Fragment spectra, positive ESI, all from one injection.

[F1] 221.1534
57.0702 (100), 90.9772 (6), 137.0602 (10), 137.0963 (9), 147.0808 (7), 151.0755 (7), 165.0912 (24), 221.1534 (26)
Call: Ion formula C14H21O2+; adduct and structure open. Class: Prenol lipids. Estimated probability 1.00. Retention time: 1035 s. Energy setting: 30.
Peaks: 57.0702 C4H9+; 137.0602 C8H9O2+ (loss of C6H12); 137.0963 C9H13O+ (loss of C5H8O); 147.0808 C10H11O+ (loss of C4H10O); 151.0755 C9H11O2+ (loss of C5H10); 165.0912 C10H13O2+ (loss of C4H8); 221.1534 precursor

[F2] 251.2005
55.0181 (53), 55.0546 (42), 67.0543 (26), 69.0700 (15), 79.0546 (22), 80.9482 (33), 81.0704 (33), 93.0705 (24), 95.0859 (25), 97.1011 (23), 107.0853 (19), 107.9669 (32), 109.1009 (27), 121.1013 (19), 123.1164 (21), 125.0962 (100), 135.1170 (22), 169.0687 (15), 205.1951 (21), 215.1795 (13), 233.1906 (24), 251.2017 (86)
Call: Ion formula C16H27O2+; adduct and structure open. Estimated probability 1.00. Retention time: 1036 s. Energy setting: 30.
Peaks: 55.0181 C3H3O+; 55.0546 C4H7+; 67.0543 C5H7+; 69.0700 C5H9+; 79.0546 C6H7+; 81.0704 C6H9+; 93.0705 C7H9+; 95.0859 C7H11+; 97.1011 C7H13+; 107.0853 C8H11+; 109.1009 C8H13+; 121.1013 C9H13+; 123.1164 C9H15+; 125.0962 C8H13O+; 135.1170 C10H15+; 205.1951 C15H25+ (loss of CH2O2); 215.1795 C16H23+ (loss of 2 H2O); 233.1906 C16H25O+ (loss of H2O); 251.2017 precursor

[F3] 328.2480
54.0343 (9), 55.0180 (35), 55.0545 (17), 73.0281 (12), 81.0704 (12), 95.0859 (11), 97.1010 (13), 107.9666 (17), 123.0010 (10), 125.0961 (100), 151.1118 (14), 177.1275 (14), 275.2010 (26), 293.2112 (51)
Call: Ion formula C18H34NO4+; adduct and structure open. Estimated probability 0.96. Retention time: 1036 s. Energy setting: 30.
Peaks: 55.0180 C3H3O+; 55.0545 C4H7+; 73.0281 C3H5O2+; 81.0704 C6H9+; 95.0859 C7H11+; 97.1010 C7H13+; 125.0961 C8H13O+; 151.1118 C10H15O+; 177.1275 C12H17O+; 275.2010 C18H27O2+ (loss of 2 H2O + NH3); 293.2112 C18H29O3+ (loss of H2O + NH3)

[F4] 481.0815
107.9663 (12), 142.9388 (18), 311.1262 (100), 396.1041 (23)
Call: No confident match or formula. Retention time: 1038 s. Energy setting: 30.

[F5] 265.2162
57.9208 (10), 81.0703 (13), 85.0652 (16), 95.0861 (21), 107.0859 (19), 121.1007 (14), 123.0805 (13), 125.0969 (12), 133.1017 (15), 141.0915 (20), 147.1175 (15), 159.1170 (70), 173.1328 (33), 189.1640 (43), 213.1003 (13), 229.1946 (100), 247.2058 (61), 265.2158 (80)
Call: Ion formula C17H29O2+; adduct and structure open. Estimated probability 0.99. Retention time: 1041 s. Energy setting: 30.
Peaks: 81.0703 C6H9+; 85.0652 C5H9O+; 95.0861 C7H11+; 107.0859 C8H11+; 121.1007 C9H13+; 123.0805 C8H11O+; 125.0969 C8H13O+; 133.1017 C10H13+; 141.0915 C8H13O2+; 147.1175 C11H15+; 189.1640 C14H21+ (loss of C3H8O2); 229.1946 C17H25+ (loss of 2 H2O); 247.2058 C17H27O+ (loss of H2O); 265.2158 precursor

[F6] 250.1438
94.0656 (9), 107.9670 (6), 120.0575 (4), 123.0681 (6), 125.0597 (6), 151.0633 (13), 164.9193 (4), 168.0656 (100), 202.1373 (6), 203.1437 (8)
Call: Ion formula C14H20NO3+; adduct and structure open. Estimated probability 0.96. Retention time: 1043 s. Energy setting: 30.
Peaks: 94.0656 C6H8N+; 125.0597 C7H9O2+; 151.0633 C8H9NO2+•; 168.0656 C8H10NO3+ (loss of C6H10)

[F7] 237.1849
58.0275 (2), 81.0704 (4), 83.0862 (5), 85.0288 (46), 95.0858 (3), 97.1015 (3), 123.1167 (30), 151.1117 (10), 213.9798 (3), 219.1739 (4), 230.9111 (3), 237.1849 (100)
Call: Ion formula C15H25O2+; adduct and structure open. Estimated probability 0.99. Retention time: 1043 s. Energy setting: 30.
Peaks: 81.0704 C6H9+; 83.0862 C6H11+; 85.0288 C4H5O2+; 95.0858 C7H11+; 97.1015 C7H13+; 123.1167 C9H15+; 151.1117 C10H15O+ (loss of C5H10O); 219.1739 C15H23O+ (loss of H2O); 237.1849 precursor

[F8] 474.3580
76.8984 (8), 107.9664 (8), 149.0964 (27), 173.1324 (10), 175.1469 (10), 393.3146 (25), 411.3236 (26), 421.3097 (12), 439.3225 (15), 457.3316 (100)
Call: C29H48NO4+; most likely C29H44O4 as [M+NH4]+. No structure assigned. Estimated probability 0.97. Retention time: 1047 s. Energy setting: 30.
Peaks: 149.0964 C10H13O+; 173.1324 C13H17+; 393.3146 C28H41O+ (loss of CH7NO3); 421.3097 C29H41O2+ (loss of 2 H2O + NH3); 457.3316 C29H45O4+ (loss of NH3)

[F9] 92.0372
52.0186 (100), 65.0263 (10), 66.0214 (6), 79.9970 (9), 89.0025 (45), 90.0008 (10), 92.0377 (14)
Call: Not annotated. Retention time: 1047 s. Energy setting: 30.

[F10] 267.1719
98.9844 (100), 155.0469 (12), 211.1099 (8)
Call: Best structure, with high confidence: Tributyl phosphate, CCCCOP(=O)(OCCCC)OCCCC (C12H27O4P, [M+H]+). Estimated probability 0.92. Retention time: 1048 s. Energy setting: 30.
Peaks: 98.9844 H4O4P+; 155.0469 C4H12O4P+; 211.1099 C8H20O4P+ (*OP(=O)(OCCCC)OCCCC)
Ranked candidates for C12H27O4P [M+H]+: Tributyl phosphate, CCCCOP(=O)(OCCCC)OCCCC 0.92; something else 0.08

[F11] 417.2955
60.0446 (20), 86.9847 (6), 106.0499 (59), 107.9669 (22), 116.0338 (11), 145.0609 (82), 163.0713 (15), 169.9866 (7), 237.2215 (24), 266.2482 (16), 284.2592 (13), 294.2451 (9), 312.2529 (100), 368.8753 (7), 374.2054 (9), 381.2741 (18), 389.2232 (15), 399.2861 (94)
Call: C21H41N2O6+; most likely C21H40N2O6 as [M+H]+. No structure assigned. Class: Carboxylic acids and derivatives. Estimated probability 0.96. Retention time: 1048 s. Energy setting: 30.
Peaks: 60.0446 C2H6NO+; 106.0499 C3H8NO3+; 116.0338 C4H6NO3+; 145.0609 C5H9N2O3+; 163.0713 C5H11N2O4+; 237.2215 C16H29O+; 266.2482 C17H32NO+; 284.2592 C17H34NO2+; 312.2529 C18H34NO3+; 381.2741 C21H37N2O4+ (loss of 2 H2O); 399.2861 C21H39N2O5+ (loss of H2O)
Ranked candidates for C21H40N2O6 [M+H]+: CCCCCCCCCCCCCC(O)CC(=O)NCC(=O)NC(CO)C(=O)O (in silico) 0.20; CC(C)CCCCCCCCCCC(O)CC(=O)NCC(=O)NC(CO)C(=O)O (in silico) 0.04; something else 0.76

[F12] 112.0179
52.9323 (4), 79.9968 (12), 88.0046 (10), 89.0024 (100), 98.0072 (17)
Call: No annotation. Retention time: 1050 s. Energy setting: 30.

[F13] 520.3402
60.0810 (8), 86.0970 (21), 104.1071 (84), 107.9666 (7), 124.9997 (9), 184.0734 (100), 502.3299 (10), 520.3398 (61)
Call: lysophosphatidylcholine; LPC 18:2; C26H50NO7P; [M+H]+. Double-bond position and branching are not determined. Retention time: 1051 s. Energy setting: 30.
Peaks: 60.0810 C3H10N+; 86.0970 C5H12N+; 104.1071 C5H14NO+; 124.9997 C2H6O4P+; 184.0734 C5H15NO4P+; 502.3299 C26H49NO6P+ (loss of H2O); 520.3398 precursor

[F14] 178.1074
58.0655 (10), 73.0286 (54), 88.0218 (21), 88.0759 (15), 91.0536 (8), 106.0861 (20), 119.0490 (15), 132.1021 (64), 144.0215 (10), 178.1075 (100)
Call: Ion formula C7H16NO4+; adduct and structure open. Class: Carboxylic acids and derivatives. Estimated probability 1.00. Retention time: 1052 s. Energy setting: 30.
Peaks: 58.0655 C3H8N+; 73.0286 C3H5O2+; 88.0759 C4H10NO+ (loss of C3H6O3); 106.0861 C4H12NO2+ (loss of C3H4O2); 132.1021 C6H14NO2+ (loss of CH2O2); 178.1075 precursor
Ranked candidates for C7H15NO4 [M+H]+: 2-[bis(2-hydroxyethyl)amino]ethyl formate, O=COCCN(CCO)CCO 0.21; something else 0.79

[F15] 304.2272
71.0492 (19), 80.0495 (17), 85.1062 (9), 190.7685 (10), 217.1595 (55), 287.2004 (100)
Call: Ion formula C19H30NO2+; adduct and structure open. Estimated probability 0.99. Retention time: 1055 s. Energy setting: 30.
Peaks: 71.0492 C4H7O+; 217.1595 C15H21O+ (loss of C4H9NO); 287.2004 C19H27O2+ (loss of NH3)

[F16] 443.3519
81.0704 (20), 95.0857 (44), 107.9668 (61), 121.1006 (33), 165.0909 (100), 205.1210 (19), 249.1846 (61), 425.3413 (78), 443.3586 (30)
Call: Ion formula C29H47O3+; adduct and structure open. Class: Prenol lipids. Estimated probability 0.97. Retention time: 1055 s. Energy setting: 30.
Peaks: 81.0704 C6H9+; 95.0857 C7H11+; 121.1006 C9H13+; 165.0909 C10H13O2+; 249.1846 C16H25O2+; 425.3413 C29H45O2+ (loss of H2O)

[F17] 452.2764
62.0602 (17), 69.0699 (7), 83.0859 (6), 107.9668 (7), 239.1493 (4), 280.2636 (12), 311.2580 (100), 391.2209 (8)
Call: LPE 16:1, C21H42NO7P, [M+H]+; lysophosphatidylethanolamine by its class-specific fragments. Retention time: 1059 s. Energy setting: 30.
Peaks: 62.0602 C2H8NO+; 69.0699 C5H9+; 83.0859 C6H11+; 280.2636 C18H34NO+; 311.2580 C19H35O3+

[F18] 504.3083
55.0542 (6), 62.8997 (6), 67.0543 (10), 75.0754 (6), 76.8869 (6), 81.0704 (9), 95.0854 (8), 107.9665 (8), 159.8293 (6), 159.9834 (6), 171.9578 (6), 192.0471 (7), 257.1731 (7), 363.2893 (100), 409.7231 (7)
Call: Fragments are those of a lysophosphatidylethanolamine. Mass fits LPE 20:3, C25H46NO7P, as [M+H]+. Double-bond position and branching are not determined. Retention time: 1060 s. Energy setting: 30.
Peaks: 55.0542 C4H7+; 67.0543 C5H7+; 81.0704 C6H9+; 95.0854 C7H11+; 363.2893 C23H39O3+

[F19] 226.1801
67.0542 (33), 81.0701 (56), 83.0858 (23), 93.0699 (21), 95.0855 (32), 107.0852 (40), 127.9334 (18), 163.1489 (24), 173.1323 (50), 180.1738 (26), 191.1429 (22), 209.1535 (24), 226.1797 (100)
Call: Ion formula C13H24NO2+; adduct and structure open. Estimated probability 0.98. Retention time: 1060 s. Energy setting: 30.
Peaks: 67.0542 C5H7+; 81.0701 C6H9+; 83.0858 C6H11+; 93.0699 C7H9+; 95.0855 C7H11+; 107.0852 C8H11+; 163.1489 C12H19+ (loss of CH5NO2); 173.1323 C13H17+ (loss of 2 H2O + NH3); 191.1429 C13H19O+ (loss of H2O + NH3); 209.1535 C13H21O2+ (loss of NH3); 226.1797 precursor

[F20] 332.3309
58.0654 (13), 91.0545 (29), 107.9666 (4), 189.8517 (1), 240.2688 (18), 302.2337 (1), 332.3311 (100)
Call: Ion formula C23H42N+; adduct and structure open. Class: Benzene and substituted derivatives. Estimated probability 1.00. Retention time: 1061 s. Energy setting: 30.
Peaks: 58.0654 C3H8N+; 91.0545 C7H7+; 240.2688 C16H34N+ (loss of C7H8); 332.3311 precursor

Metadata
Acquired on: Thermo Q Exactive Orbitrap
This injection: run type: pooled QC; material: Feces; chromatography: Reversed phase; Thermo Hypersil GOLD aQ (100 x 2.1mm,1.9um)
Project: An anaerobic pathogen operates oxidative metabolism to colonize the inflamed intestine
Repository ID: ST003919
